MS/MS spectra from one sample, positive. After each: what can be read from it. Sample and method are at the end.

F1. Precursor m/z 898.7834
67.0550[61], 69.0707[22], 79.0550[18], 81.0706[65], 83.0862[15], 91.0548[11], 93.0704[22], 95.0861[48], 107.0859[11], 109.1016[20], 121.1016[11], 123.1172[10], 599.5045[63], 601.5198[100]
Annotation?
triacylglycerol; TG 54:5; C57H100O6; [M+NH4]+. Retention 314 s.
Peak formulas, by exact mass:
  601.5198 C39H69O4+
  599.5045 C39H67O4+
  123.1172 C9H15+
  121.1016 C9H13+
  109.1016 C8H13+
  107.0859 C8H11+
  95.0861 C7H11+
  93.0704 C7H9+
  91.0548 C7H7+
  83.0862 C6H11+
  81.0706 C6H9+
  79.0550 C6H7+
  69.0707 C5H9+
  67.0550 C5H7+

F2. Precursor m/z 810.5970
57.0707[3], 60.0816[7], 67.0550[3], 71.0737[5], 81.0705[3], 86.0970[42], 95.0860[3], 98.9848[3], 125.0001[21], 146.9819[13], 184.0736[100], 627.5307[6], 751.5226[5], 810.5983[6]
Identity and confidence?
Likely formula C46H84NO8P ([M+H]+, ion C46H85NO8P+). Likely class: Glycerophospholipids. Retention 330 s.
Peak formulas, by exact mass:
  810.5983 precursor
  184.0736 C5H15NO4P+
  125.0001 C2H6O4P+
  86.0970 C5H12N+
  60.0816 C3H10N+

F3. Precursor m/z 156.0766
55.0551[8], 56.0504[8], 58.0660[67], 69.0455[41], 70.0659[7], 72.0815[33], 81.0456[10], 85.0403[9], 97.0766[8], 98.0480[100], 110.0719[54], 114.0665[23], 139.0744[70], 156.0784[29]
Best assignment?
Likely formula C6H9N3O2 ([M+H]+, ion C6H10N3O2+). Retention 313 s.
Candidates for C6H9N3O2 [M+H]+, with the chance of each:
  36% histidine, NC(Cc1c[nH]cn1)C(=O)O
  64% none of these
Peak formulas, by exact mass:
  156.0784 precursor
  139.0744 C6H9N3O+•
  114.0665 C4H8N3O+ (C2H2O lost)
  110.0719 C5H8N3+ (CH2O2 lost)
  97.0766 C5H9N2+ (CHNO2 lost)
  85.0403 C3H5N2O+ (C3H5NO lost)
  81.0456 C4H5N2+ (C2H5NO2 lost)
  72.0815 C4H10N+ (C2N2O2 lost)
  70.0659 C4H8N+ (C2H2N2O2 lost)
  69.0455 C3H5N2+ (C3H5NO2 lost)
  58.0660 C3H8N+ (C3H2N2O2 lost)
  56.0504 C3H6N+ (C3H4N2O2 lost)
  55.0551 C4H7+ (C2H3N3O2 lost)

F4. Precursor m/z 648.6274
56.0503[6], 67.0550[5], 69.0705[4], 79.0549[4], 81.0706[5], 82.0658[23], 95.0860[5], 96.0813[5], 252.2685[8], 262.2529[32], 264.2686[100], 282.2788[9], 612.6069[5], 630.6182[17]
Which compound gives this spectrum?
Lipid: Cer 42:2;O2 (C42H81NO3, [M+H]+). Sum composition; the individual chains are not resolved. Retention 320 s.
Peak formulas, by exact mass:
  630.6182 C42H80NO2+ (H2O lost)
  264.2686 C18H34N+
  262.2529 C18H32N+
  252.2685 C17H34N+
  96.0813 C6H10N+
  95.0860 C7H11+
  82.0658 C5H8N+
  81.0706 C6H9+
  79.0549 C6H7+
  69.0705 C5H9+
  67.0550 C5H7+
  56.0503 C3H6N+

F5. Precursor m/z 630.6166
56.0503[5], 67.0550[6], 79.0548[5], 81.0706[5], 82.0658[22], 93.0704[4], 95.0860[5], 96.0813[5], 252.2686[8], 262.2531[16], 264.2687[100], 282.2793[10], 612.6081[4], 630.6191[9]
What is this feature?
ceramide; Cer 18:1;O2/24:1; C42H81NO3; [M+H-H2O]+. Retention 311 s.
Peak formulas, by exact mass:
  630.6191 precursor
  282.2793 C18H36NO+
  264.2687 C18H34N+
  262.2531 C18H32N+
  252.2686 C17H34N+
  96.0813 C6H10N+
  95.0860 C7H11+
  82.0658 C5H8N+
  81.0706 C6H9+
  79.0548 C6H7+
  67.0550 C5H7+
  56.0503 C3H6N+

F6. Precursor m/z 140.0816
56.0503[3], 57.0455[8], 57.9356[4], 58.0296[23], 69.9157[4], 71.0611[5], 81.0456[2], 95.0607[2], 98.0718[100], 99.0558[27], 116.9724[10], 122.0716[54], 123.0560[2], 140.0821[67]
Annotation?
Likely formula C6H9N3O ([M+H]+, ion C6H10N3O+). Retention 318 s.
Peak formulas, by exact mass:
  140.0821 precursor
  122.0716 C6H8N3+ (H2O lost)
  99.0558 C4H7N2O+ (C2H3N lost)
  98.0718 C4H8N3+ (C2H2O lost)
  71.0611 C3H7N2+ (C3H3NO lost)
  58.0296 C2H4NO+ (C4H6N2 lost)
  57.0455 C2H5N2+ (C4H5NO lost)

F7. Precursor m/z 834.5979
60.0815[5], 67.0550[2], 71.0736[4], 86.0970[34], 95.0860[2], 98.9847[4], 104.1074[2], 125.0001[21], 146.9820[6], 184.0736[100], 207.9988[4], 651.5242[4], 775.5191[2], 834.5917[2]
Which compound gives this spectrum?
[M+H]+ of PC 40:6, C48H84NO8P. Retention 325 s.
Peak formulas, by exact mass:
  184.0736 C5H15NO4P+
  125.0001 C2H6O4P+
  86.0970 C5H12N+
  60.0815 C3H10N+

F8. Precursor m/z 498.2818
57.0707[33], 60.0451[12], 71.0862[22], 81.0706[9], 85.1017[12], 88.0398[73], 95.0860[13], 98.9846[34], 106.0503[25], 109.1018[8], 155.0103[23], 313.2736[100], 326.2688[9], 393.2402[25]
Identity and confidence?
[M+H]+ of LPS 16:0, C22H44NO9P. Retention 341 s.
Peak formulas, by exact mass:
  393.2402 C19H38O6P+ (C3H7NO3 lost)
  326.2688 C19H36NO3+ (C3H9O6P lost)
  313.2736 C19H37O3+ (C3H8NO6P lost)
  155.0103 C3H8O5P+
  109.1018 C8H13+
  106.0503 C3H8NO3+
  98.9846 H4O4P+
  95.0860 C7H11+
  88.0398 C3H6NO2+
  85.1017 C6H13+
  81.0706 C6H9+
  71.0862 C5H11+
  60.0451 C2H6NO+
  57.0707 C4H9+

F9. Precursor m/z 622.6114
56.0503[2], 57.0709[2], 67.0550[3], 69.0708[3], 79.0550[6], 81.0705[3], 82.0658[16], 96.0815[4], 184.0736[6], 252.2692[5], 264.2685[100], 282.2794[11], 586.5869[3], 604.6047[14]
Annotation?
Head-group and chain ions give ceramide: Cer 18:1;O2/22:0, C40H79NO3, [M+H]+. Retention 307 s.
Peak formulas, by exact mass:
  604.6047 C40H78NO2+ (H2O lost)
  282.2794 C18H36NO+
  264.2685 C18H34N+
  252.2692 C17H34N+
  82.0658 C5H8N+
  79.0550 C6H7+

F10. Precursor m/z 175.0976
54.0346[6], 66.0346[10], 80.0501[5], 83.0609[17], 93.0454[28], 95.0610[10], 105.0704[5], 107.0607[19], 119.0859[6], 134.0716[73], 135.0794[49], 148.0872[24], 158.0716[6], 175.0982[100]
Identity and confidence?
The ion is C9H11N4+. Retention 312 s.
Peak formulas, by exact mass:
  175.0982 precursor
  158.0716 C9H8N3+ (NH3 lost)
  148.0872 C8H10N3+ (HCN lost)
  135.0794 C7H9N3+•
  134.0716 C7H8N3+ (C2H3N lost)
  107.0607 C6H7N2+ (C3H4N2 lost)
  95.0610 C5H7N2+ (C4H4N2 lost)
  93.0454 C5H5N2+ (C4H6N2 lost)
  83.0609 C4H7N2+ (C5H4N2 lost)
  80.0501 C5H6N+ (C4H5N3 lost)
  66.0346 C4H4N+ (C5H7N3 lost)
  54.0346 C3H4N+ (C6H7N3 lost)

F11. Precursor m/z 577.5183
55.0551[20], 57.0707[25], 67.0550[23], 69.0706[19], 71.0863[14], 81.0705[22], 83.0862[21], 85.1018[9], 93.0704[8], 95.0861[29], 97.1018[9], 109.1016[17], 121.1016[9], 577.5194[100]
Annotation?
Lipid DG 34:1 (C37H70O5, [M+H-H2O]+), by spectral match. Only the total of carbons and double bonds is known. Retention 345 s.
Peak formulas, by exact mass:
  577.5194 precursor
  121.1016 C9H13+
  109.1016 C8H13+
  97.1018 C7H13+
  95.0861 C7H11+
  93.0704 C7H9+
  85.1018 C6H13+
  83.0862 C6H11+
  81.0705 C6H9+
  71.0863 C5H11+
  69.0706 C5H9+
  67.0550 C5H7+
  57.0707 C4H9+
  55.0551 C4H7+

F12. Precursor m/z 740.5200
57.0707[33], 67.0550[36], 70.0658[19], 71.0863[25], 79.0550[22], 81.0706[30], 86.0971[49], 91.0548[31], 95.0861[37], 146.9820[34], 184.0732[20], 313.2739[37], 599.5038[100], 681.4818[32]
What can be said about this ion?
The ion is C41H75NO8P+. Retention 342 s.
Peak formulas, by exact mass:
  599.5038 C39H67O4+ (C2H8NO4P lost)
  313.2739 C19H37O3+
  184.0732 C5H15NO4P+
  95.0861 C7H11+
  91.0548 C7H7+
  86.0971 C5H12N+
  81.0706 C6H9+
  79.0550 C6H7+
  71.0863 C5H11+
  70.0658 C4H8N+
  67.0550 C5H7+
  57.0707 C4H9+

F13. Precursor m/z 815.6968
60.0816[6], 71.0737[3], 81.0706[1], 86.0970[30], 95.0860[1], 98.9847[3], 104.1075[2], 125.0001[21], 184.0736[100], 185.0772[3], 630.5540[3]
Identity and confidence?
[M+H]+ of SM 42:1;O2, C47H95N2O6P (rule-based lipid annotation). Sum composition; the individual chains are not resolved. Retention 341 s.
Peak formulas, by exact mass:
  184.0736 C5H15NO4P+
  125.0001 C2H6O4P+
  86.0970 C5H12N+
  60.0816 C3H10N+

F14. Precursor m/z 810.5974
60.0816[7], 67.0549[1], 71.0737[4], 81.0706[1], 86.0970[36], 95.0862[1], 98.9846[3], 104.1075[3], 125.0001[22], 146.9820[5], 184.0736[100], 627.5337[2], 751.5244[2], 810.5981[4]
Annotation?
Likely formula C46H84NO8P ([M+H]+, ion C46H85NO8P+). Retention 308 s.
Peak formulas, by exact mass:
  810.5981 precursor
  184.0736 C5H15NO4P+
  125.0001 C2H6O4P+
  86.0970 C5H12N+
  60.0816 C3H10N+

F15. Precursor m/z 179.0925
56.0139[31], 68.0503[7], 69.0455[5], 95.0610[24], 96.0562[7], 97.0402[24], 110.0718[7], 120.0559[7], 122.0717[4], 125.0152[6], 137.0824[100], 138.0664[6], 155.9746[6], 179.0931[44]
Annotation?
The ion is C8H11N4O+. Likely class: Azoles. Retention 326 s.
Peak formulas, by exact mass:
  179.0931 precursor
  138.0664 C6H8N3O+ (C2H3N lost)
  137.0824 C6H9N4+ (C2H2O lost)
  120.0559 C6H6N3+ (C2H5NO lost)
  110.0718 C5H8N3+ (C3H3NO lost)
  97.0402 C4H5N2O+ (C4H6N2 lost)
  96.0562 C4H6N3+ (C4H5NO lost)
  95.0610 C5H7N2+ (C3H4N2O lost)
  69.0455 C3H5N2+ (C5H6N2O lost)
  68.0503 C4H6N+ (C4H5N3O lost)
  56.0139 C2H2NO+ (C6H9N3 lost)

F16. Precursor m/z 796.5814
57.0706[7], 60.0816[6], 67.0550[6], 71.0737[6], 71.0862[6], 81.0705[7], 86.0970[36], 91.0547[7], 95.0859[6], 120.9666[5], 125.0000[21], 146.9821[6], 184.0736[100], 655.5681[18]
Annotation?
The ion is C45H83NO8P+. Retention 327 s.
Peak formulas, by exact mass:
  655.5681 C43H75O4+ (C2H8NO4P lost)
  184.0736 C5H15NO4P+
  125.0000 C2H6O4P+
  95.0859 C7H11+
  91.0547 C7H7+
  86.0970 C5H12N+
  81.0705 C6H9+
  71.0862 C5H11+
  67.0550 C5H7+
  60.0816 C3H10N+
  57.0706 C4H9+

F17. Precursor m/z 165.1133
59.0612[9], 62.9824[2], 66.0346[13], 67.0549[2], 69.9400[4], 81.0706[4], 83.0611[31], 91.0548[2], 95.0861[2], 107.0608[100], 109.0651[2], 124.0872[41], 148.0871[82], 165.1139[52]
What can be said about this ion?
The ion is C8H13N4+. Retention 336 s.
Peak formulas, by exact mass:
  165.1139 precursor
  148.0871 C8H10N3+ (NH3 lost)
  124.0872 C6H10N3+ (C2H3N lost)
  107.0608 C6H7N2+ (C2H6N2 lost)
  83.0611 C4H7N2+ (C4H6N2 lost)
  81.0706 C6H9+ (C2H4N4 lost)
  66.0346 C4H4N+ (C4H9N3 lost)
  59.0612 C2H7N2+ (C6H6N2 lost)

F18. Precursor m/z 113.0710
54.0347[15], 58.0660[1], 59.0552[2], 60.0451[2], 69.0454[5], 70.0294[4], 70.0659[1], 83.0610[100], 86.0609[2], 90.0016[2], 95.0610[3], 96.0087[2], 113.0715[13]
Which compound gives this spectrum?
The ion is C5H9N2O+. Retention 323 s.
Candidates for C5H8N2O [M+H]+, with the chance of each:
  24% 2H-pyrimidin-1-ylmethanol, OCN1C=CC=NC1
  3% N#CCCN1COC1 (in silico)
  73% none of these
Peak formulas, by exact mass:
  113.0715 precursor
  83.0610 C4H7N2+ (CH2O lost)
  69.0454 C3H5N2+ (C2H4O lost)
  54.0347 C3H4N+ (C2H5NO lost)

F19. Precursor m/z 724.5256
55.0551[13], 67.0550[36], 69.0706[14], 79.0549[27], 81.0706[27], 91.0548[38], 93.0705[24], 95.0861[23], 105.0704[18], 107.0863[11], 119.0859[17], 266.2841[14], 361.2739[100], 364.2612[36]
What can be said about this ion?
The ion is C41H75NO7P+. Likely class: Glycerophospholipids. Retention 343 s.
Peak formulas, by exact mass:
  364.2612 C18H39NO4P+
  361.2739 C23H37O3+
  266.2841 C18H36N+
  119.0859 C9H11+
  107.0863 C8H11+
  105.0704 C8H9+
  95.0861 C7H11+
  93.0705 C7H9+
  91.0548 C7H7+
  81.0706 C6H9+
  79.0549 C6H7+
  69.0706 C5H9+
  67.0550 C5H7+
  55.0551 C4H7+

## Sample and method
Organism: Mus musculus
Instrument: Q Exactive Plus
Latitude and longitude as deposited: 35.19 N, 97.44 W
Treatment: influenza A virus infection
Extract: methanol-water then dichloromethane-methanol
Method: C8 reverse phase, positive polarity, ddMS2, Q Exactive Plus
Health: influenza
Material: lung tissue
Data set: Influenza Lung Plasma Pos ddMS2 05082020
